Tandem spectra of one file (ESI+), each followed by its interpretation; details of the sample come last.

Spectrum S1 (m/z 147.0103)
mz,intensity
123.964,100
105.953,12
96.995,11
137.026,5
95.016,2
Not annotated. tR 1.8 min.

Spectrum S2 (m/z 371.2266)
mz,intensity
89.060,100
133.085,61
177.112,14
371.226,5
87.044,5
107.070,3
Ion formula C16H35O9+; adduct and structure open. Class: Organooxygen compounds. (p = 0.99). tR 1.9 min.

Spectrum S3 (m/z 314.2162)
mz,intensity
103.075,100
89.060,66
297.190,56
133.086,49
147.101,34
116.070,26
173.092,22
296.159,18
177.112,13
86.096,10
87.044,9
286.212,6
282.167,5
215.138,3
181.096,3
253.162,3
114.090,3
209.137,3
Ion formula C13H32NO7+; adduct and structure open. Class: Organooxygen compounds. (p = 1.00). tR 1.9 min.

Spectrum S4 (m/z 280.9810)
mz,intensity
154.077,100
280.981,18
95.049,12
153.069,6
No confident match or formula. tR 1.9 min.

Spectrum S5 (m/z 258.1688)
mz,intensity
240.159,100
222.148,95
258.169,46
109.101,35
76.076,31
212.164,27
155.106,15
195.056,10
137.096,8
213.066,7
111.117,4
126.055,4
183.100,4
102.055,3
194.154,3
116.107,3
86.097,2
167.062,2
Likely formula C13H23NO4 ([M+H]+, ion C13H24NO4+). Class: Carboxylic acids and derivatives. (p = 0.98). tR 1.9 min.
Chance of each structure for C13H23NO4 [M+H]+: 0.16 CC1(C(=O)O)CCC(C(=O)NCCCO)C1(C)C; 0.06 CC(O)CNC(=O)C1CCC(C)(C(=O)O)C1(C)C (in silico); 0.78 other

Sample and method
Organism or sample type: Homo sapiens
MS platform: Q Exactive
Sample: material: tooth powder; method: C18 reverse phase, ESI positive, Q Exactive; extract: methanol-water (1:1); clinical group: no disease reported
Dataset: phase2 1000 teeth
